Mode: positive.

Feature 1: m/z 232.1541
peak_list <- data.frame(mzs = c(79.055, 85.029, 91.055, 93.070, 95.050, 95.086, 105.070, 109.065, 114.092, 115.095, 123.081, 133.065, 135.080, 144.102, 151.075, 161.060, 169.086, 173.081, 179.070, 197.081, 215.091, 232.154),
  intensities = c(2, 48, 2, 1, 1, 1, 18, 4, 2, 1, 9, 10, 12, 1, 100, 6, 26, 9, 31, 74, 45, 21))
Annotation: CAR 4:0, C11H21NO4, [M+H]+; acylcarnitine by its class-specific fragments. tR 119 s.
Fragment ions: 85.029: C4H5O2+ | 105.070: C8H9+ | 133.065: C9H9O+ loss of C2H13NO3 | 135.080: C9H11O+ loss of C2H11NO3 | 151.075: C9H11O2+ loss of C2H11NO2 | 169.086: C9H13O3+ loss of C2H9NO | 173.081: C8H13O4+ loss of C3H9N | 232.154: C11H22NO4+ precursor

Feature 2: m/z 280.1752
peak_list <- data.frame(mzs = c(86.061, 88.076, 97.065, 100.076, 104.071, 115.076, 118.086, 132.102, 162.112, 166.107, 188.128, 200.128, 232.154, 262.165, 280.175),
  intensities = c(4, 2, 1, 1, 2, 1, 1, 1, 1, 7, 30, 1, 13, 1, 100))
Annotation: Likely formula C12H25NO6 ([M+H]+, ion C12H26NO6+). tR 119 s.
Fragment ions: 86.061: C4H8NO+ | 88.076: C4H10NO+ | 104.071: C4H10NO2+ | 166.107: C6H16NO4+ | 188.128: C9H18NO3+ loss of C3H8O3 | 232.154: C11H22NO4+ loss of CH4O2 | 262.165: C12H24NO5+ loss of H2O | 280.175: C12H26NO6+ precursor

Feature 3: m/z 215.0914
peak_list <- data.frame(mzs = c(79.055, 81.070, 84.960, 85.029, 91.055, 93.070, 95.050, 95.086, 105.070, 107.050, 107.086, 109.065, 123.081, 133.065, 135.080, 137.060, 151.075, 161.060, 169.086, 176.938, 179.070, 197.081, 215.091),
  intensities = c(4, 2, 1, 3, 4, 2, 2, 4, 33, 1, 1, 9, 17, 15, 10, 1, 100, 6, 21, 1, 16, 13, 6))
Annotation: The ion is C10H15O5+. tR 119 s.
Fragment ions: 91.055: C7H7+ | 105.070: C8H9+ | 109.065: C7H9O+ | 133.065: C9H9O+ loss of CH6O4 | 135.080: C9H11O+ loss of CH4O4 | 151.075: C9H11O2+ loss of CH2O2 + H2O | 161.060: C10H9O2+ loss of 3 H2O | 169.086: C9H13O3+ loss of CH2O2 | 179.070: C10H11O3+ loss of 2 H2O | 197.081: C10H13O4+ loss of H2O | 215.091: C10H15O5+ precursor

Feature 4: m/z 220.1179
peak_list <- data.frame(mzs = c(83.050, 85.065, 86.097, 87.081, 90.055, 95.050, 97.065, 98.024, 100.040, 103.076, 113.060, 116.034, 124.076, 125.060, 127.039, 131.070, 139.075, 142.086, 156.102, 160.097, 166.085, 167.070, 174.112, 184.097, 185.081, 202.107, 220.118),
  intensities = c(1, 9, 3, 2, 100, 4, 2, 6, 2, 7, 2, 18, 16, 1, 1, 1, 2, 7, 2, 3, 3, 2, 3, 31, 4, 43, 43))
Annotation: C9H17NO5, seen as [M+H]+. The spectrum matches pantothenic acid, CC(C)(CO)C(O)C(=O)NCCC(=O)O (MSI level 2). tR 121 s.
Fragment ions: 83.050: C5H7O+ | 85.065: C5H9O+ | 86.097: C5H12N+ | 87.081: C5H11O+ | 90.055: C3H8NO2+ | 95.050: C6H7O+ | 98.024: C4H4NO2+ | 100.040: C4H6NO2+ | 103.076: C5H11O2+ | 113.060: C6H9O2+ | 116.034: C4H6NO3+ | 124.076: C7H10NO+ loss of C2H8O4 | 131.070: C6H11O3+ loss of C3H7NO2 | 142.086: C7H12NO2+ loss of C2H6O3 | 156.102: C8H14NO2+ loss of CH2O2 + H2O | 160.097: C7H14NO3+ loss of C2H4O2 | 174.112: C8H16NO3+ loss of CH2O2 | 184.097: C9H14NO3+ loss of 2 H2O | 202.107: C9H16NO4+ loss of H2O | 220.118: C9H18NO5+ precursor

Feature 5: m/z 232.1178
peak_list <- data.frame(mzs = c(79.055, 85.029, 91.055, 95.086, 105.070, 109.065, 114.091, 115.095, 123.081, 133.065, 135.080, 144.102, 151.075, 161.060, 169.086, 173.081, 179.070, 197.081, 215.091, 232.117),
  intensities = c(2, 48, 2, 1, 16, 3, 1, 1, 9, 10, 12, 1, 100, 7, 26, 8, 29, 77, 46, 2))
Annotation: Likely formula C10H14O5 ([M+NH4]+, ion C10H18NO5+). tR 123 s.
Fragment ions: 85.029: C4H5O2+ | 105.070: C8H9+ | 133.065: C9H9O+ loss of CH9NO4 | 135.080: C9H11O+ loss of CH7NO4 | 151.075: C9H11O2+ loss of CH7NO3 | 161.060: C10H9O2+ loss of H9NO3 | 169.086: C9H13O3+ loss of CH5NO2 | 173.081: C8H13O4+ loss of C2H5NO | 179.070: C10H11O3+ loss of 2 H2O + NH3 | 197.081: C10H13O4+ loss of H2O + NH3 | 215.091: C10H15O5+ loss of NH3 | 232.117: C10H18NO5+ precursor

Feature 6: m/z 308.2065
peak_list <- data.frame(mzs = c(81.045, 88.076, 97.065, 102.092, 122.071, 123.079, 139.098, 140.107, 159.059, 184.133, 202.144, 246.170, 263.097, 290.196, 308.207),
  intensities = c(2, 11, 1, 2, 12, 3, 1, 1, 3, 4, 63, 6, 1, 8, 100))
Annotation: Best ion formula, uncertain: C14H30NO6+. tR 124 s.
Fragment ions: 88.076: C4H10NO+ | 202.144: C10H20NO3+ | 246.170: C12H24NO4+ loss of C2H6O2 | 290.196: C14H28NO5+ loss of H2O | 308.207: C14H30NO6+ precursor

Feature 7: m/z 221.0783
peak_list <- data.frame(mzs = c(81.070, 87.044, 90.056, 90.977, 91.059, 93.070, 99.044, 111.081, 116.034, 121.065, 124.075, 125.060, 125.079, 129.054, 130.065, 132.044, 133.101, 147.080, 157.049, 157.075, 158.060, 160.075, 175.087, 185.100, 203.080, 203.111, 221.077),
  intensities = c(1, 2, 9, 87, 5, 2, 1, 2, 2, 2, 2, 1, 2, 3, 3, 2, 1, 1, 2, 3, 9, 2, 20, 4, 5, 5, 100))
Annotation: Unassigned. tR 124 s.

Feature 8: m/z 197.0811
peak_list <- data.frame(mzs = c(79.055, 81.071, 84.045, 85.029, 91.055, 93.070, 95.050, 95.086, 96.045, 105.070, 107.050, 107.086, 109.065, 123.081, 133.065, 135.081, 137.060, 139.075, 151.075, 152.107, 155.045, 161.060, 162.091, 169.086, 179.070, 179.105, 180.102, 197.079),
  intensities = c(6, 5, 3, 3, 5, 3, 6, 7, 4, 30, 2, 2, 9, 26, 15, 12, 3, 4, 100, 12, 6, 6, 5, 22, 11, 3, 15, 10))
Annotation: The ion is C10H13O4+. tR 124 s.
Fragment ions: 79.055: C6H7+ | 81.071: C6H9+ | 91.055: C7H7+ | 95.050: C6H7O+ | 95.086: C7H11+ | 105.070: C8H9+ loss of C2H4O4 | 109.065: C7H9O+ loss of C3H4O3 | 133.065: C9H9O+ loss of CH2O2 + H2O | 135.081: C9H11O+ loss of CH2O3 | 151.075: C9H11O2+ loss of CH2O2 | 161.060: C10H9O2+ loss of 2 H2O | 169.086: C9H13O3+ loss of CO | 179.070: C10H11O3+ loss of H2O | 197.079: C10H13O4+ precursor

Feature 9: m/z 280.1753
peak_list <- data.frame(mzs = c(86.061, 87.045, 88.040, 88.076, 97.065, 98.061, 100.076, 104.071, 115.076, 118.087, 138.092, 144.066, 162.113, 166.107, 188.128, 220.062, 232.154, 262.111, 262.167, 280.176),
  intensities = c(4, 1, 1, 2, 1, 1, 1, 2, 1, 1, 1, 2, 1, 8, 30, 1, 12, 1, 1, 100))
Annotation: Likely formula C12H25NO6 ([M+H]+, ion C12H26NO6+). tR 125 s.
Fragment ions: 86.061: C4H8NO+ | 88.076: C4H10NO+ | 104.071: C4H10NO2+ | 144.066: C6H10NO3+ | 166.107: C6H16NO4+ | 188.128: C9H18NO3+ loss of C3H8O3 | 232.154: C11H22NO4+ loss of CH4O2 | 280.176: C12H26NO6+ precursor

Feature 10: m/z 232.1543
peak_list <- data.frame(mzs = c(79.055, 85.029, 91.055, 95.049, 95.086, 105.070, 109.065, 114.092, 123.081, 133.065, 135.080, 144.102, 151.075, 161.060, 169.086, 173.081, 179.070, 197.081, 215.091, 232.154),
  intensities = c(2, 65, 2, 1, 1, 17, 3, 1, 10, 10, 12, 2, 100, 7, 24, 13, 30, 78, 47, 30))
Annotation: CAR 4:0, C11H21NO4, [M+H]+; acylcarnitine by its class-specific fragments. tR 125 s.
Fragment ions: 85.029: C4H5O2+ | 105.070: C8H9+ | 133.065: C9H9O+ loss of C2H13NO3 | 135.080: C9H11O+ loss of C2H11NO3 | 151.075: C9H11O2+ loss of C2H11NO2 | 169.086: C9H13O3+ loss of C2H9NO | 173.081: C8H13O4+ loss of C3H9N | 232.154: C11H22NO4+ precursor

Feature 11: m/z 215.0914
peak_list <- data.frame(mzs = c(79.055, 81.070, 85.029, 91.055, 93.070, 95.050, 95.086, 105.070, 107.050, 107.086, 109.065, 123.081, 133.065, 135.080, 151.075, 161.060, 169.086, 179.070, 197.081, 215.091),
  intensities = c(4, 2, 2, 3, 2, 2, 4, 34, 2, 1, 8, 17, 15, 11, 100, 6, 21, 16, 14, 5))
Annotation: The ion is C10H15O5+. tR 126 s.
Fragment ions: 95.086: C7H11+ | 105.070: C8H9+ | 109.065: C7H9O+ | 133.065: C9H9O+ loss of CH6O4 | 135.080: C9H11O+ loss of CH4O4 | 151.075: C9H11O2+ loss of CH2O2 + H2O | 161.060: C10H9O2+ loss of 3 H2O | 169.086: C9H13O3+ loss of CH2O2 | 179.070: C10H11O3+ loss of 2 H2O | 197.081: C10H13O4+ loss of H2O | 215.091: C10H15O5+ precursor

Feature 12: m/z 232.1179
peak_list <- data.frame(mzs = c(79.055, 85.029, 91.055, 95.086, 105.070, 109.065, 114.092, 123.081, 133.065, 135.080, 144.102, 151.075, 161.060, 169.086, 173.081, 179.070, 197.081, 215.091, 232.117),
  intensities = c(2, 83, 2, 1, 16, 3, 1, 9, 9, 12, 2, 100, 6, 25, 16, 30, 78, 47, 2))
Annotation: Likely formula C10H14O5 ([M+NH4]+, ion C10H18NO5+). tR 129 s.
Fragment ions: 85.029: C4H5O2+ | 105.070: C8H9+ | 133.065: C9H9O+ loss of CH9NO4 | 135.080: C9H11O+ loss of CH7NO4 | 151.075: C9H11O2+ loss of CH7NO3 | 161.060: C10H9O2+ loss of H9NO3 | 169.086: C9H13O3+ loss of CH5NO2 | 173.081: C8H13O4+ loss of C2H5NO | 179.070: C10H11O3+ loss of 2 H2O + NH3 | 197.081: C10H13O4+ loss of H2O + NH3 | 215.091: C10H15O5+ loss of NH3 | 232.117: C10H18NO5+ precursor

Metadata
Source given for the study: environmental samples
Instrument: Q Exactive
Sample metadata: method: positive mode
Study: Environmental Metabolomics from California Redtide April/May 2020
